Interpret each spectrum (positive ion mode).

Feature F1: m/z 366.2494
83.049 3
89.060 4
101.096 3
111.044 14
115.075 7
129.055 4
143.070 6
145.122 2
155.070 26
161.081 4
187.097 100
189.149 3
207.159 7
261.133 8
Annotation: Ion C17H36NO7+, likely [M+NH4]+ of C17H32O7; structure open. RT = 555 s.
Candidates for C17H32O7 [M+NH4]+, with the chance of each: CCCCOCCOCCOCCOC(=O)CCCCC(=O)OC (in silico) 0.15; something else 0.85
Peaks: m/z 89.060 C4H9O2+; m/z 111.044 C6H7O2+; m/z 115.075 C6H11O2+; m/z 143.070 C7H11O3+; m/z 155.070 C8H11O3+; m/z 161.081 C7H13O4+; m/z 187.097 C9H15O4+; m/z 207.159 C10H23O4+

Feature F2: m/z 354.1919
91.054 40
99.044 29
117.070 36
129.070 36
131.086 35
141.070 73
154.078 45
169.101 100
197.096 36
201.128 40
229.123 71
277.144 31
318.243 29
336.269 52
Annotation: Ion C18H28NO6+, likely [M+NH4]+ of C18H24O6; structure open. RT = 556 s.
Peaks: m/z 91.054 C7H7+; m/z 99.044 C5H7O2+; m/z 117.070 C9H9+; m/z 129.070 C10H9+; m/z 131.086 C10H11+; m/z 141.070 C11H9+; m/z 154.078 C12H10+•; m/z 169.101 C13H13+; m/z 201.128 C14H17O+; m/z 229.123 C15H17O2+; m/z 277.144 C16H21O4+ (C2H7NO2 lost)

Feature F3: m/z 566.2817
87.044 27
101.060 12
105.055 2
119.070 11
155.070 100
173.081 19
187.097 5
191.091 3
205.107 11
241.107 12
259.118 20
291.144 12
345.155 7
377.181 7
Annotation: Ion C25H44NO13+, likely [M+NH4]+ of C25H40O13; structure open. Likely class: Carboxylic acids and derivatives. RT = 558 s.
Candidates for C25H40O13 [M+NH4]+, with the chance of each: COC(=O)CC(C)OC(=O)CC(C)OC(=O)CC(C)OC(=O)CC(C)OC(=O)CC(C)OC(=O)CC(C)O (in silico) 0.16; something else 0.84
Peaks: m/z 87.044 C4H7O2+; m/z 101.060 C5H9O2+; m/z 119.070 C5H11O3+; m/z 155.070 C8H11O3+; m/z 173.081 C8H13O4+; m/z 187.097 C9H15O4+; m/z 205.107 C9H17O5+; m/z 241.107 C12H17O5+; m/z 259.118 C12H19O6+; m/z 291.144 C13H23O7+; m/z 345.155 C16H25O8+; m/z 377.181 C17H29O9+

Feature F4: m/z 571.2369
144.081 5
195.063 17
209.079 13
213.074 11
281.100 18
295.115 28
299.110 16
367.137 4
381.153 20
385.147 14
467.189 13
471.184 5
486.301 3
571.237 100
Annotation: Ion C25H40NaO13+, likely [M+Na]+ of C25H40O13; structure open. Likely class: Carboxylic acids and derivatives. RT = 558 s.
Candidates for C25H40O13 [M+Na]+, with the chance of each: COC(=O)CC(C)OC(=O)CC(C)OC(=O)CC(C)OC(=O)CC(C)OC(=O)CC(C)OC(=O)CC(C)O (in silico) 0.18; CCC(O)C(=O)OC(CC)C(=O)OC(CC)C(=O)OC(CC)C(=O)OC(CC)C(=O)OC(CC)C(=O)OC 0.04; something else 0.78
Peaks: m/z 195.063 C8H12NaO4+; m/z 209.079 C9H14NaO4+; m/z 213.074 C8H14NaO5+; m/z 281.100 C12H18NaO6+; m/z 295.115 C13H20NaO6+; m/z 299.110 C12H20NaO7+; m/z 367.137 C16H24NaO8+; m/z 381.153 C17H26NaO8+; m/z 385.147 C16H26NaO9+; m/z 467.189 C21H32NaO10+; m/z 471.184 C20H32NaO11+; m/z 571.237 C25H40NaO13+ precursor

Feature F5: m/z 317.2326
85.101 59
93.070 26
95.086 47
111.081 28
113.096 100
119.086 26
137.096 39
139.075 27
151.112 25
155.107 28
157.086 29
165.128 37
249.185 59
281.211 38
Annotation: Ion C17H33O5+, likely [M+H]+ of C17H32O5; structure open. RT = 560 s.
Peaks: m/z 85.101 C6H13+; m/z 93.070 C7H9+; m/z 95.086 C7H11+; m/z 111.081 C7H11O+; m/z 113.096 C7H13O+; m/z 119.086 C9H11+; m/z 137.096 C9H13O+; m/z 139.075 C8H11O2+; m/z 151.112 C10H15O+; m/z 155.107 C9H15O2+; m/z 157.086 C8H13O3+; m/z 165.128 C11H17O+; m/z 249.185 C16H25O2+ (CH8O3 lost); m/z 281.211 C17H29O3+ (2 H2O lost)

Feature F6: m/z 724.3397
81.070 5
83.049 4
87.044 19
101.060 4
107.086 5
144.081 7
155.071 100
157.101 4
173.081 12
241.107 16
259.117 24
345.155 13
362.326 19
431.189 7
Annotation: Ion C32H54NO17+, likely [M+NH4]+ of C32H50O17; structure open. Likely class: Carboxylic acids and derivatives. RT = 562 s.
Candidates for C32H50O17 [M+NH4]+, with the chance of each: CC(O)CC(=O)OC(C)CC(=O)OC(C)CC(=O)OC(C)CC(=O)OC(C)CC(=O)OC(C)CC(=O)OC(C)CC(=O)OC(C)CC(=O)O (in silico) 0.24; something else 0.76
Peaks: m/z 81.070 C6H9+; m/z 83.049 C5H7O+; m/z 87.044 C4H7O2+; m/z 101.060 C5H9O2+; m/z 107.086 C8H11+; m/z 155.071 C8H11O3+; m/z 157.101 C12H13+; m/z 173.081 C8H13O4+; m/z 241.107 C12H17O5+; m/z 259.117 C12H19O6+; m/z 345.155 C16H25O8+; m/z 362.326 C20H44NO4+

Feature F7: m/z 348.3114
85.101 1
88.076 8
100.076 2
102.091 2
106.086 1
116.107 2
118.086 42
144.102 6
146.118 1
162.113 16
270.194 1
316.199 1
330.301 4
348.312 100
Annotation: Ion formula C19H42NO4+; adduct and structure open. Likely class: Organooxygen compounds. RT = 563 s.
Peaks: m/z 88.076 C4H10NO+; m/z 100.076 C5H10NO+; m/z 102.091 C5H12NO+; m/z 118.086 C5H12NO2+; m/z 144.102 C7H14NO2+; m/z 162.113 C7H16NO3+; m/z 330.301 C19H40NO3+ (H2O lost); m/z 348.312 C19H42NO4+ precursor

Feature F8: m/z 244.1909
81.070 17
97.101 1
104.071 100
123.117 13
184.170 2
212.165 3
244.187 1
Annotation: Ion C13H26NO3+, likely [M+H]+ of C13H25NO3; structure open. RT = 565 s.
Peaks: m/z 81.070 C6H9+; m/z 104.071 C4H10NO2+; m/z 123.117 C9H15+

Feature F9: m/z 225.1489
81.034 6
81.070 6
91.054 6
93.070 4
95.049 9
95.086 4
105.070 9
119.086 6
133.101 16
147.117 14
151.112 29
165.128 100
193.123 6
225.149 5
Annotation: Ion formula C13H21O3+; adduct and structure open. RT = 566 s.
Peaks: m/z 81.034 C5H5O+; m/z 81.070 C6H9+; m/z 91.054 C7H7+; m/z 93.070 C7H9+; m/z 95.049 C6H7O+; m/z 95.086 C7H11+; m/z 105.070 C8H9+; m/z 119.086 C9H11+; m/z 133.101 C10H13+ (C3H8O3 lost); m/z 147.117 C11H15+ (C2H6O3 lost); m/z 151.112 C10H15O+ (C3H6O2 lost); m/z 165.128 C11H17O+ (C2H4O2 lost); m/z 193.123 C12H17O2+ (CH4O lost); m/z 225.149 C13H21O3+ precursor

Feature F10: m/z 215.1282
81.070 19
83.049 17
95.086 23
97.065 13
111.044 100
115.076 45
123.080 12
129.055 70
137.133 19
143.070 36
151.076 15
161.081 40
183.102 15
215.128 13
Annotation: Ion formula C11H19O4+; adduct and structure open. RT = 567 s.
Peaks: m/z 81.070 C6H9+; m/z 83.049 C5H7O+; m/z 95.086 C7H11+; m/z 97.065 C6H9O+; m/z 111.044 C6H7O2+; m/z 115.076 C6H11O2+; m/z 123.080 C8H11O+ (C3H8O3 lost); m/z 129.055 C6H9O3+ (C5H10O lost); m/z 137.133 C10H17+ (CH2O4 lost); m/z 143.070 C7H11O3+ (C4H8O lost); m/z 151.076 C9H11O2+ (C2H8O2 lost); m/z 161.081 C7H13O4+ (C4H6 lost); m/z 183.102 C10H15O3+ (CH4O lost); m/z 215.128 C11H19O4+ precursor

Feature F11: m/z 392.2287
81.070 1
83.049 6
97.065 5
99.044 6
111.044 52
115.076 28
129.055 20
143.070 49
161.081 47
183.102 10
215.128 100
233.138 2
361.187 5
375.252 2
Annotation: Ion C18H34NO8+, likely [M+NH4]+ of C18H30O8; structure open. RT = 568 s.
Candidates for C18H30O8 [M+NH4]+, with the chance of each: COC(=O)CCCCC(=O)OCCCCOC(=O)CCCCC(=O)OC 0.27; something else 0.73
Peaks: m/z 83.049 C5H7O+; m/z 97.065 C6H9O+; m/z 99.044 C5H7O2+; m/z 111.044 C6H7O2+; m/z 115.076 C6H11O2+; m/z 129.055 C6H9O3+; m/z 143.070 C7H11O3+; m/z 161.081 C7H13O4+; m/z 183.102 C10H15O3+; m/z 215.128 C11H19O4+; m/z 361.187 C17H29O8+ (CH5N lost)

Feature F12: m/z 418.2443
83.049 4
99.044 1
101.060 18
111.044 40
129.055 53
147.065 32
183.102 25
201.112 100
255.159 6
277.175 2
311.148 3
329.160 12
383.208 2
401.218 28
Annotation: Ion formula C20H36NO8+; adduct and structure open. RT = 571 s.
Peaks: m/z 101.060 C5H9O2+; m/z 111.044 C6H7O2+; m/z 129.055 C6H9O3+; m/z 147.065 C6H11O4+; m/z 183.102 C10H15O3+; m/z 201.112 C10H17O4+; m/z 255.159 C14H23O4+; m/z 329.160 C16H25O7+ (C4H11NO lost); m/z 401.218 C20H33O8+ (NH3 lost)

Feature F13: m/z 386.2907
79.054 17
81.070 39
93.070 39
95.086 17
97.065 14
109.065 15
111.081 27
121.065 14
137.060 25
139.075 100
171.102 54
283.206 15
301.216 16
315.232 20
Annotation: Ion formula C21H40NO5+; adduct and structure open. Likely class: Fatty Acyls. RT = 573 s.
Peaks: m/z 79.054 C6H7+; m/z 81.070 C6H9+; m/z 93.070 C7H9+; m/z 95.086 C7H11+; m/z 97.065 C6H9O+; m/z 109.065 C7H9O+; m/z 111.081 C7H11O+; m/z 121.065 C8H9O+; m/z 137.060 C8H9O2+; m/z 139.075 C8H11O2+; m/z 171.102 C9H15O3+; m/z 283.206 C20H27O+; m/z 301.216 C20H29O2+ (CH11NO3 lost); m/z 315.232 C21H31O2+ (H9NO3 lost)

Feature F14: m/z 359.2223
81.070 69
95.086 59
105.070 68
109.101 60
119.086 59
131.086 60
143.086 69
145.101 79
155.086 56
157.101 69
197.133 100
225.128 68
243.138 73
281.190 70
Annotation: Ion formula C22H31O4+; adduct and structure open. RT = 574 s.
Peaks: m/z 81.070 C6H9+; m/z 95.086 C7H11+; m/z 105.070 C8H9+; m/z 109.101 C8H13+; m/z 119.086 C9H11+; m/z 131.086 C10H11+; m/z 143.086 C11H11+; m/z 145.101 C11H13+; m/z 155.086 C12H11+; m/z 157.101 C12H13+; m/z 197.133 C15H17+; m/z 225.128 C16H17O+; m/z 243.138 C16H19O2+; m/z 281.190 C20H25O+ (C2H6O3 lost)

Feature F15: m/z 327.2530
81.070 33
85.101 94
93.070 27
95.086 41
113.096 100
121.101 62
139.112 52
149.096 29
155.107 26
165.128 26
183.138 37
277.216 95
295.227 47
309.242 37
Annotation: Ion C19H35O4+, likely [M+H]+ of C19H34O4; structure open. Likely class: Fatty Acyls. RT = 576 s.
Peaks: m/z 81.070 C6H9+; m/z 85.101 C6H13+; m/z 93.070 C7H9+; m/z 95.086 C7H11+; m/z 113.096 C7H13O+; m/z 121.101 C9H13+; m/z 139.112 C9H15O+; m/z 149.096 C10H13O+; m/z 155.107 C9H15O2+; m/z 165.128 C11H17O+; m/z 183.138 C11H19O2+; m/z 277.216 C18H29O2+ (CH6O2 lost); m/z 295.227 C18H31O3+ (CH4O lost); m/z 309.242 C19H33O3+ (H2O lost)

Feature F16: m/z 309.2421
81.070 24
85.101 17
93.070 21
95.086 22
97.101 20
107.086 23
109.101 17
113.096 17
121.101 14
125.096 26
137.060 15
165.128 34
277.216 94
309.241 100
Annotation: No annotation. RT = 576 s

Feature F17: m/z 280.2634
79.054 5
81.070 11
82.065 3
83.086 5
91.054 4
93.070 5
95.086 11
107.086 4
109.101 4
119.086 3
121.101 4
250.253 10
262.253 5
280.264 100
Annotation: Ion formula C18H34NO+; adduct and structure open. RT = 577 s.
Peaks: m/z 79.054 C6H7+; m/z 81.070 C6H9+; m/z 82.065 C5H8N+; m/z 83.086 C6H11+; m/z 91.054 C7H7+; m/z 93.070 C7H9+; m/z 95.086 C7H11+; m/z 107.086 C8H11+; m/z 109.101 C8H13+; m/z 119.086 C9H11+; m/z 121.101 C9H13+; m/z 250.253 C17H32N+ (CH2O lost); m/z 262.253 C18H32N+ (H2O lost); m/z 280.264 C18H34NO+ precursor

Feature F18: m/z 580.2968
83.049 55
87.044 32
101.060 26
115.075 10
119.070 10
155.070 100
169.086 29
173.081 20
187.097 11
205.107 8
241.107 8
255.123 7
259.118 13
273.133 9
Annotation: Ion C26H46NO13+, likely [M+NH4]+ of C26H42O13; structure open. Likely class: Carboxylic acids and derivatives. RT = 577 s.
Peaks: m/z 83.049 C5H7O+; m/z 87.044 C4H7O2+; m/z 101.060 C5H9O2+; m/z 115.075 C6H11O2+; m/z 119.070 C5H11O3+; m/z 155.070 C8H11O3+; m/z 169.086 C9H13O3+; m/z 173.081 C8H13O4+; m/z 187.097 C9H15O4+; m/z 205.107 C9H17O5+; m/z 241.107 C12H17O5+; m/z 255.123 C13H19O5+; m/z 259.118 C12H19O6+; m/z 273.133 C13H21O6+

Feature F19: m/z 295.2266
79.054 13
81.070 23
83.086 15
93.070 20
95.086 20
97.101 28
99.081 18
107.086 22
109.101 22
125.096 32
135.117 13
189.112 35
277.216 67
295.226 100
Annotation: Ion formula C18H31O3+; adduct and structure open. RT = 577 s.
Peaks: m/z 79.054 C6H7+; m/z 81.070 C6H9+; m/z 83.086 C6H11+; m/z 93.070 C7H9+; m/z 95.086 C7H11+; m/z 97.101 C7H13+; m/z 99.081 C6H11O+; m/z 107.086 C8H11+; m/z 109.101 C8H13+; m/z 125.096 C8H13O+; m/z 135.117 C10H15+; m/z 277.216 C18H29O2+ (H2O lost); m/z 295.226 C18H31O3+ precursor

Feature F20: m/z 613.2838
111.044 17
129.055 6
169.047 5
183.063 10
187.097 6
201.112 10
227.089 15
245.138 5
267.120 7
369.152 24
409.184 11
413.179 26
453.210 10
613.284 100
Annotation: Ion C28H46NaO13+, likely [M+Na]+ of C28H46O13; structure open. RT = 578 s.
Peaks: m/z 111.044 C6H7O2+; m/z 129.055 C6H9O3+; m/z 169.047 C6H10NaO4+; m/z 183.063 C7H12NaO4+; m/z 187.097 C9H15O4+; m/z 201.112 C10H17O4+; m/z 227.089 C9H16NaO5+; m/z 245.138 C12H21O5+; m/z 267.120 C12H20NaO5+; m/z 369.152 C16H26NaO8+; m/z 409.184 C19H30NaO8+; m/z 413.179 C18H30NaO9+; m/z 453.210 C21H34NaO9+; m/z 613.284 C28H46NaO13+ precursor

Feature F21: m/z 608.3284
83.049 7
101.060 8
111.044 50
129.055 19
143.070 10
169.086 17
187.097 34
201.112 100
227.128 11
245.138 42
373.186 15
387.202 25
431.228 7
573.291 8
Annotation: Ion C28H50NO13+, likely [M+NH4]+ of C28H46O13; structure open. RT = 578 s.
Peaks: m/z 83.049 C5H7O+; m/z 101.060 C5H9O2+; m/z 111.044 C6H7O2+; m/z 129.055 C6H9O3+; m/z 143.070 C7H11O3+; m/z 169.086 C9H13O3+; m/z 187.097 C9H15O4+; m/z 201.112 C10H17O4+; m/z 227.128 C12H19O4+; m/z 245.138 C12H21O5+; m/z 373.186 C18H29O8+; m/z 387.202 C19H31O8+; m/z 431.228 C21H35O9+; m/z 573.291 C28H45O12+ (H2O + NH3 lost)

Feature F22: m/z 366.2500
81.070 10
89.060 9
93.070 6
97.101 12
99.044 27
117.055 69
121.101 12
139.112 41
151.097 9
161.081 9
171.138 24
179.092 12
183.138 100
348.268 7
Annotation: Ion C17H36NO7+, likely [M+NH4]+ of C17H32O7; structure open. Likely class: Carboxylic acids and derivatives. RT = 578 s.
Peaks: m/z 81.070 C6H9+; m/z 89.060 C4H9O2+; m/z 93.070 C7H9+; m/z 97.101 C7H13+; m/z 99.044 C5H7O2+; m/z 117.055 C5H9O3+; m/z 121.101 C9H13+; m/z 139.112 C9H15O+; m/z 151.097 C6H15O4+; m/z 161.081 C7H13O4+; m/z 171.138 C10H19O2+; m/z 179.092 C7H15O5+; m/z 183.138 C11H19O2+

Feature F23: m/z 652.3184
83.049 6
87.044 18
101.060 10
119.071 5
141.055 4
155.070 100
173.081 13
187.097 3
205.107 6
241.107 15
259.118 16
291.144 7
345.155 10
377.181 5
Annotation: Ion C29H50NO15+, likely [M+NH4]+ of C29H46O15; structure open. Likely class: Carboxylic acids and derivatives. RT = 581 s.
Candidates for C29H46O15 [M+NH4]+, with the chance of each: COC(=O)CC(C)OC(=O)CC(C)OC(=O)CC(C)OC(=O)CC(C)OC(=O)CC(C)OC(=O)CC(C)OC(=O)CC(C)O (in silico) 0.15; something else 0.85
Peaks: m/z 83.049 C5H7O+; m/z 87.044 C4H7O2+; m/z 101.060 C5H9O2+; m/z 119.071 C5H11O3+; m/z 155.070 C8H11O3+; m/z 173.081 C8H13O4+; m/z 205.107 C9H17O5+; m/z 241.107 C12H17O5+; m/z 259.118 C12H19O6+; m/z 291.144 C13H23O7+; m/z 345.155 C16H25O8+; m/z 377.181 C17H29O9+

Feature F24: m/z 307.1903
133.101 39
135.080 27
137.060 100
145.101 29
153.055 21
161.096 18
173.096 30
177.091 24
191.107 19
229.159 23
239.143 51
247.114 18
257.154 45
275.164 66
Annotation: Ion formula C18H27O4+; adduct and structure open. RT = 583 s.
Peaks: m/z 133.101 C10H13+; m/z 135.080 C9H11O+; m/z 137.060 C8H9O2+; m/z 145.101 C11H13+; m/z 153.055 C8H9O3+; m/z 161.096 C11H13O+; m/z 173.096 C12H13O+; m/z 177.091 C11H13O2+; m/z 191.107 C12H15O2+; m/z 229.159 C16H21O+ (C2H6O3 lost); m/z 239.143 C17H19O+ (CH8O3 lost); m/z 257.154 C17H21O2+ (CH6O2 lost); m/z 275.164 C17H23O3+ (CH4O lost)

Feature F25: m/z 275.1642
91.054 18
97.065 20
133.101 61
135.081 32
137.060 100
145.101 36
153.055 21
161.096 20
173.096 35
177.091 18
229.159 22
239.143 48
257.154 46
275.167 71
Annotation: No annotation. RT = 583 s

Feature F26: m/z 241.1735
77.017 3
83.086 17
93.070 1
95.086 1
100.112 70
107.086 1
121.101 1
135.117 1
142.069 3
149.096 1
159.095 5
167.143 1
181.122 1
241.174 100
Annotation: Level 2: N,N'-Dicyclohexylthiourea | C13H24N2S | [M+H]+ | S=C(NC1CCCCC1)NC1CCCCC1. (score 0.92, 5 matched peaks). RT = 584 s.
Peaks: m/z 83.086 C6H11+; m/z 100.112 C6H14N+; m/z 142.069 C7H12NS+ (C6H13N lost); m/z 159.095 C7H15N2S+ (C6H10 lost); m/z 241.174 C13H25N2S+ precursor

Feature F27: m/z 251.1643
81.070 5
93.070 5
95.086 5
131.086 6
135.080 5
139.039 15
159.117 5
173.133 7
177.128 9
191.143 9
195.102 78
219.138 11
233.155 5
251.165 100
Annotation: Ion C15H23O3+, likely [M+H]+ of C15H22O3; structure open. RT = 584 s.
Peaks: m/z 81.070 C6H9+; m/z 93.070 C7H9+; m/z 95.086 C7H11+; m/z 131.086 C10H11+; m/z 135.080 C9H11O+; m/z 139.039 C7H7O3+; m/z 159.117 C12H15+ (C3H8O3 lost); m/z 173.133 C13H17+ (C2H6O3 lost); m/z 177.128 C12H17O+ (C3H6O2 lost); m/z 191.143 C13H19O+ (C2H4O2 lost); m/z 195.102 C11H15O3+ (C4H8 lost); m/z 219.138 C14H19O2+ (CH4O lost); m/z 251.165 C15H23O3+ precursor

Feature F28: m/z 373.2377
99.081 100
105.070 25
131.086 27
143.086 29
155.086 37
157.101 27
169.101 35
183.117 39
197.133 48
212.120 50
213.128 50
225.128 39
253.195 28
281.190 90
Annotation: Ion formula C23H33O4+; adduct and structure open. RT = 584 s.
Peaks: m/z 99.081 C6H11O+; m/z 105.070 C8H9+; m/z 131.086 C10H11+; m/z 143.086 C11H11+; m/z 155.086 C12H11+; m/z 157.101 C12H13+; m/z 169.101 C13H13+; m/z 183.117 C14H15+; m/z 197.133 C15H17+; m/z 212.120 C15H16O+•; m/z 213.128 C15H17O+; m/z 225.128 C16H17O+; m/z 253.195 C19H25+; m/z 281.190 C20H25O+ (C3H8O3 lost)

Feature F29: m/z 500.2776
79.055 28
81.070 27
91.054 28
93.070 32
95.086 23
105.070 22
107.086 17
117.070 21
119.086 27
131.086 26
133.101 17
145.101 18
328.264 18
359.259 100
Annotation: [M+H]+ of LPE 20:5, C25H42NO7P (rule-based lipid annotation). RT = 584 s.
Peaks: m/z 79.055 C6H7+; m/z 81.070 C6H9+; m/z 91.054 C7H7+; m/z 93.070 C7H9+; m/z 95.086 C7H11+; m/z 105.070 C8H9+; m/z 107.086 C8H11+; m/z 117.070 C9H9+; m/z 119.086 C9H11+; m/z 131.086 C10H11+; m/z 133.101 C10H13+; m/z 145.101 C11H13+; m/z 328.264 C22H34NO+; m/z 359.259 C23H35O3+

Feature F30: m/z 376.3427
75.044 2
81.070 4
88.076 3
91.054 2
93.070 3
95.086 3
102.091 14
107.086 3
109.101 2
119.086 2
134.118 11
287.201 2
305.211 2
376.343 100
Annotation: Ion C21H46NO4+, likely [M]+ of C21H46NO4; structure open. RT = 588 s.
Candidates for C21H46NO4 [M]+, with the chance of each: CCCCCCCCCCCCOCC(O)C[N+](C)(CCO)CCCO (in silico) 0.07; CCCCCCCCCCCCOCC(O)C[N+](CC)(CCO)CCO 0.05; something else 0.88
Peaks: m/z 75.044 C3H7O2+; m/z 81.070 C6H9+; m/z 88.076 C4H10NO+; m/z 91.054 C7H7+; m/z 93.070 C7H9+; m/z 95.086 C7H11+; m/z 102.091 C5H12NO+; m/z 107.086 C8H11+; m/z 109.101 C8H13+; m/z 119.086 C9H11+; m/z 134.118 C6H16NO2+; m/z 376.343 C21H46NO4+ precursor

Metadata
Source given for the study: environmental samples
Instrument: Q Exactive
Preparation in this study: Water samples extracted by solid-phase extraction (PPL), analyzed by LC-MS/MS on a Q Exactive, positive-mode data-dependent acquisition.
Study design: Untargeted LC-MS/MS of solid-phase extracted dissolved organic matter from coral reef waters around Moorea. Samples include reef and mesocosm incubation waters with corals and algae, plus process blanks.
Extract: solid-phase extraction (PPL)
Material: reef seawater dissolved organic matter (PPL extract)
Setting: coral reef, Moorea
Study: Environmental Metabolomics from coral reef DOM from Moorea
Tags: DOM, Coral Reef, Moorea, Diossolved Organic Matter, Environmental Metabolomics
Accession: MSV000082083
